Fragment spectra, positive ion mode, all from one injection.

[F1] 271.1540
> 33 % at m/z 137.0598 [C8H9O2+], 221.1176 [C13H17O3+], 229.0609, 257.0558.
8–33 % at m/z 81.0701 [C6H9+], 83.0493 [C5H7O+], 95.0856 [C7H11+], 111.0441 [C6H7O2+], 125.0598 [C7H9O2+], 129.0547 [C6H9O3+], 143.0704 [C7H11O3+], 175.1119 [C12H15O+], 193.1588 [C13H21O+], 203.1067 [C13H15O2+], 221.1517, 239.1278 [C13H19O4+].
≤ 8 % at m/z 97.0648 [C6H9O+], 99.0805 [C6H11O+], 109.0649 [C7H9O+], 113.0961 [C7H13O+], 193.1224 [C12H17O2+], 253.1438 [C14H21O4+].
Interpretation: Ion C14H23O5+, likely [M+H]+ of C14H22O5; structure open. Estimated probability 0.90. tR 454 s.

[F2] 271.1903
> 33 % at m/z 81.0701 [C6H9+], 85.1013 [C6H13+], 113.0961 [C7H13O+], 193.1588 [C13H21O+], 221.1537 [C14H21O2+].
8–33 % at m/z 95.0856 [C7H11+], 97.0648 [C6H9O+], 99.0805 [C6H11O+], 105.0699 [C8H9+], 111.0441 [C6H7O2+], 119.0856 [C9H11+], 123.0805 [C8H11O+], 129.0547 [C6H9O3+], 133.1013 [C10H13+], 137.0598 [C8H9O2+], 141.0910 [C8H13O2+], 143.0703 [C7H11O3+], 155.1066 [C9H15O2+], 161.0959, 175.1481 [C13H19+], 177.1275 [C12H17O+], 189.0909.
Interpretation: Ion C15H27O4+, likely [M+H]+ of C15H26O4; structure open. Estimated probability 0.84. tR 458 s.

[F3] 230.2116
> 33 % at m/z 121.1012 [C9H13+], 137.1325 [C10H17+], 177.1639 [C13H21+].
8–33 % at m/z 81.0701 [C6H9+], 83.0857 [C6H11+], 93.0698 [C7H9+], 95.0856 [C7H11+], 97.0648 [C6H9O+], 97.1013 [C7H13+], 107.0856 [C8H11+], 109.1013 [C8H13+], 111.0804 [C7H11O+], 111.1168 [C8H15+], 119.0588, 125.0962 [C8H13O+], 135.1169 [C10H15+], 139.1118, 170.1170, 181.1226, 195.1744 [C13H23O+], 198.1488, 212.2008 [C13H26NO+].
Interpretation: Ion formula C13H28NO2+; adduct and structure open. Class: Fatty Acyls. Estimated probability 0.99. tR 454 s.

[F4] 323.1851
> 33 % at m/z 81.0700 [C6H9+], 93.0700 [C7H9+], 105.0699 [C8H9+], 119.0855 [C9H11+], 121.1012 [C9H13+], 131.0856 [C10H11+], 143.0856 [C11H11+], 145.1012 [C11H13+], 157.1012 [C12H13+], 163.1117 [C11H15O+], 171.1166 [C13H15+], 185.0962, 185.1325 [C14H17+], 187.1267, 199.1483 [C15H19+], 209.1330 [C16H17+], 227.1431 [C16H19O+], 245.1533 [C16H21O2+], 255.1379 [C17H19O2+], 259.0239, 273.1483 [C17H21O3+], 287.1635 [C18H23O3+].
Interpretation: Ion formula C18H27O5+; adduct and structure open. Estimated probability 1.00. tR 468 s.

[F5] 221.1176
> 33 % at m/z 137.0598 [C8H9O2+].
8–33 % at m/z 81.0701 [C6H9+], 109.0649 [C7H9O+], 125.0598 [C7H9O2+], 161.0962 [C11H13O+], 175.1119 [C12H15O+], 203.1066 [C13H15O2+], 221.1166 [precursor].
≤ 8 % at m/z 79.0545 [C6H7+], 83.0493 [C5H7O+], 105.0700 [C8H9+], 119.0856 [C9H11+], 133.1012 [C10H13+], 145.1012 [C11H13+], 147.0805 [C10H11O+], 147.1170 [C11H15+], 161.0603, 161.1326, 163.1119 [C11H15O+], 189.0911 [C12H13O2+], 193.0649, 193.1587.
Interpretation: Ion formula C13H17O3+; adduct and structure open. Estimated probability 1.00. Co-elutes with F1, which gives this ion as a fragment: possibly formed in the source. tR 454 s.

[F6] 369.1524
> 33 % at m/z 369.1521 [precursor].
8–33 % at m/z 111.0441 [C6H7O2+], 169.0472 [C6H10NaO4+], 183.0629 [C7H12NaO4+], 201.1120 [C10H17O4+], 223.0942 [C10H16NaO4+].
≤ 8 % at m/z 83.0493 [C5H7O+], 93.0698 [C7H9+], 101.0598 [C5H9O2+], 115.0755 [C6H11O2+], 129.0547 [C6H9O3+], 133.1013 [C10H13+], 143.0703 [C7H11O3+], 145.1011 [C11H13+], 177.0908 [C11H13O2+], 187.0967 [C9H15O4+], 209.0785 [C9H14NaO4+], 217.0865 [C13H13O3+], 217.1217 [C14H17O2+], 231.1024 [C14H15O3+], 259.0959 [C15H15O4+], 277.1073 [C15H17O5+].
Interpretation: Ion C16H26NaO8+, likely [M+Na]+ of C16H26O8; structure open. Class: Carboxylic acids and derivatives. Estimated probability 0.96. tR 452 s.

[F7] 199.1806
> 33 % at m/z 100.0757 [C5H10NO+], 199.1805 [precursor].
8–33 % at m/z 83.0857 [C6H11+], 105.0335, 107.0855 [C8H11+], 121.0284, 121.1012 [C9H13+], 149.0962, 157.1012.
≤ 8 % at m/z 79.0544 [C6H7+], 81.0701, 93.0700 [C7H9+], 105.0699 [C8H9+], 107.0492 [C7H7O+], 109.0649 [C7H9O+], 117.1023 [C5H13N2O+], 139.0753, 139.1118 [C9H15O+], 166.9895, 167.1068, 171.1168, 181.1222.
Interpretation: Ion C11H23N2O+, likely [M+H]+ of C11H22N2O; structure open. Estimated probability 0.94. tR 456 s.

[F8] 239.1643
> 33 % at m/z 105.0336 [C7H5O+], 119.0856 [C9H11+], 149.0598, 177.1274 [C12H17O+], 179.1067 [C11H15O2+], 193.1588 [C13H21O+], 221.1537 [C14H21O2+], 239.1638 [precursor].
8–33 % at m/z 93.0699 [C7H9+], 95.0855 [C7H11+], 99.0805 [C6H11O+], 105.0700 [C8H9+], 107.0856 [C8H11+], 117.0546 [C5H9O3+], 123.0805 [C8H11O+], 133.1012 [C10H13+], 137.0960 [C9H13O+], 147.0807, 161.0961 [C11H13O+], 163.0754, 175.1483 [C13H19+], 207.1013.
Interpretation: Ion formula C14H23O3+; adduct and structure open. Estimated probability 1.00. tR 458 s.

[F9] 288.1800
> 33 % at m/z 137.0598 [C8H9O2+], 221.1174 [C13H17O3+], 239.1279 [C13H19O4+].
8–33 % at m/z 95.0856 [C7H11+], 125.0598 [C7H9O2+], 175.1118 [C12H15O+], 203.1067 [C13H15O2+], 253.1434 [C14H21O4+].
≤ 8 % at m/z 81.0700, 97.0648, 111.0441, 157.1015, 185.0959, 193.1224 [C12H17O2+].
Interpretation: Ion C14H26NO5+, likely [M+NH4]+ of C14H22O5; structure open. Estimated probability 0.99. tR 454 s.

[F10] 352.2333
> 33 % at m/z 173.0810 [C8H13O4+], 207.1591 [C10H23O4+].
8–33 % at m/z 89.0598 [C4H9O2+], 111.0441 [C6H7O2+], 130.0863, 151.0966 [C6H15O4+], 155.0704 [C8H11O3+], 229.1437, 242.9786, 261.1329.
≤ 8 % at m/z 84.0809, 101.0598 [C5H9O2+], 101.0962 [C6H13O+], 129.0546 [C6H9O3+], 133.0861 [C6H13O3+], 145.1224 [C8H17O2+], 157.0861 [C8H13O3+], 189.1485 [C10H21O3+], 317.1377, 317.1751, 335.1483, 335.1858.
Interpretation: Ion formula C16H34NO7+; adduct and structure open. Estimated probability 1.00. tR 453 s.

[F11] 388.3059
> 33 % at m/z 99.0440 [C5H7O2+], 388.3066 [precursor].
8–33 % at m/z 85.0285 [C4H5O2+].
≤ 8 % at m/z 226.1803, 311.2209, 329.2320 [C18H33O5+].
Interpretation: Ion formula C21H42NO5+; adduct and structure open. Estimated probability 0.99. tR 451 s.

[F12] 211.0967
> 33 % at m/z 117.0547 [C5H9O3+], 121.0648 [C8H9O+].
8–33 % at m/z 93.0699 [C7H9+], 133.0649 [C9H9O+], 151.0755 [C9H11O2+].
≤ 8 % at m/z 91.0543 [C7H7+], 95.0492, 103.0543, 133.1011, 151.1116, 179.1066.
Interpretation: Ion formula C11H15O4+; adduct and structure open. Class: Phenol ethers. Estimated probability 1.00. tR 455 s.

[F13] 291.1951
> 33 % at m/z 133.1013 [C10H13+], 145.1012 [C11H13+], 157.1013 [C12H13+], 213.1639 [C16H21+], 259.1692 [C17H23O2+].
8–33 % at m/z 81.0701 [C6H9+], 93.0699 [C7H9+], 95.0856 [C7H11+], 105.0699 [C8H9+], 107.0856 [C8H11+], 115.0754 [C6H11O2+], 119.0856 [C9H11+], 121.1012 [C9H13+], 159.1170 [C12H15+], 165.0481, 171.1169 [C13H15+], 199.1481 [C15H19+], 223.1483 [C17H19+], 231.1744 [C16H23O+], 241.1588 [C17H21O+], 273.1846 [C18H25O2+], 291.1952 [precursor].
Interpretation: Ion formula C18H27O3+; adduct and structure open. Estimated probability 1.00. tR 452 s.

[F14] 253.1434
> 33 % at m/z 137.0597 [C8H9O2+].
8–33 % at m/z 125.0597 [C7H9O2+], 175.1117 [C12H15O+], 203.1066 [C13H15O2+], 221.1173 [C13H17O3+].
≤ 8 % at m/z 79.0544, 81.0700 [C6H9+], 95.0855 [C7H11+], 97.0648, 109.0648, 111.0440, 147.1168, 157.1012, 193.1223 [C12H17O2+], 239.1277 [C13H19O4+].
Interpretation: Ion formula C14H21O4+; adduct and structure open. Estimated probability 1.00. Co-elutes with F9, which gives this ion as a fragment: possibly formed in the source. tR 453 s.

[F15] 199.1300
> 33 % at m/z 100.0757, 107.0855 [C8H11+], 121.1012 [C9H13+], 149.0961 [C10H13O+].
8–33 % at m/z 79.0544 [C6H7+], 81.0700 [C6H9+], 83.0857 [C6H11+], 93.0699 [C7H9+], 105.0699 [C8H9+], 109.0648 [C7H9O+], 111.0441 [C6H7O2+], 131.0855 [C10H11+], 139.1117 [C9H15O+], 157.1012, 167.1067 [C10H15O2+], 181.1223 [C11H17O2+].
≤ 8 % at m/z 91.0542, 95.0855 [C7H11+], 97.0648, 117.1022, 125.0961 [C8H13O+], 171.1168.
Interpretation: Ion formula C11H19O3+; adduct and structure open. Estimated probability 0.91. tR 453 s.

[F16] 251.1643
> 33 % at m/z 191.1431 [C13H19O+], 251.1638 [precursor].
8–33 % at m/z 79.0544 [C6H7+], 93.0700 [C7H9+], 107.0856 [C8H11+], 121.0649 [C8H9O+], 121.1013 [C9H13+], 131.0856 [C10H11+], 135.0804 [C9H11O+], 145.1012 [C11H13+], 149.0961 [C10H13O+], 159.0807, 159.1171 [C12H15+], 173.0962 [C12H13O+], 173.1324 [C13H17+], 177.0911 [C11H13O2+], 177.1272 [C12H17O+], 191.1070 [C12H15O2+], 219.0657, 219.1014, 219.1378 [C14H19O2+], 233.1539 [C15H21O2+].
Interpretation: Ion C15H23O3+, likely [M+H]+ of C15H22O3; structure open. Estimated probability 0.81. tR 465 s.

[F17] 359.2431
> 33 % at m/z 109.0649 [C7H9O+], 123.0805 [C8H11O+], 251.1641, 273.1848 [C18H25O2+], 291.1953 [C18H27O3+], 305.2108 [C19H29O3+].
8–33 % at m/z 81.0701 [C6H9+], 93.0700 [C7H9+], 95.0492 [C6H7O+], 97.0649 [C6H9O+], 99.0805 [C6H11O+], 107.0856 [C8H11+], 119.0856 [C9H11+], 121.0648 [C8H9O+], 121.1012 [C9H13+], 127.0754 [C7H11O2+], 131.0855 [C10H11+], 139.1118 [C9H15O+], 149.0962 [C10H13O+], 159.1169 [C12H15+], 177.1275 [C12H17O+], 219.1382.
Interpretation: Ion C19H35O6+, likely [M+H]+ of C19H34O6; structure open. Class: Fatty Acyls. Estimated probability 0.97. tR 458 s.

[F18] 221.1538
> 33 % at m/z 105.0699 [C8H9+], 119.0857 [C9H11+], 133.1012 [C10H13+], 147.0805 [C10H11O+], 161.0962 [C11H13O+], 175.1118 [C12H15O+], 177.1276 [C12H17O+], 189.0913, 193.1586 [C13H21O+], 203.1068, 221.1526 [precursor].
8–33 % at m/z 109.1012 [C8H13+], 123.0441 [C7H7O2+], 137.0597 [C8H9O2+], 147.1170 [C11H15+], 151.1118 [C10H15O+], 161.0600, 161.1324 [C12H17+], 165.0550, 165.0911 [C10H13O2+], 179.1066 [C11H15O2+], 203.1429 [C14H19O+].
Interpretation: Ion formula C14H21O2+; adduct and structure open. Estimated probability 1.00. tR 459 s.

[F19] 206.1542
> 33 % at m/z 105.0699 [C8H9+], 122.0965 [C8H12N+].
8–33 % at m/z 206.1541 [precursor].
≤ 8 % at m/z 85.0649 [C5H9O+], 102.0914, 113.0233, 132.0807, 146.0600.
Interpretation: Ion formula C13H20NO+; adduct and structure open. Class: Fatty Acyls. Estimated probability 1.00. tR 464 s.

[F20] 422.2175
> 33 % at m/z 135.0805 [C9H11O+], 209.1173 [C12H17O3+], 237.1123 [C13H17O4+].
≤ 8 % at m/z 81.0703, 88.0217, 93.0700, 95.0856, 99.0441 [C5H7O2+], 103.0390 [C4H7O3+], 105.0699, 107.0493 [C7H7O+], 111.0440, 119.0856, 133.1013, 227.1270, 327.1590, 355.1537, 359.1855, 373.1663, 386.2908, 387.1838, 405.1944.
Interpretation: Ion C22H32NO7+, likely [M+NH4]+ of C22H28O7; structure open. Estimated probability 0.99. tR 461 s.

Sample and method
Source given for the study: environmental samples
Mass spectrometer: Q Exactive
Setting: coral reef, Moorea
Material: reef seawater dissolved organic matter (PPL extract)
Extract: solid-phase extraction (PPL)
Dataset: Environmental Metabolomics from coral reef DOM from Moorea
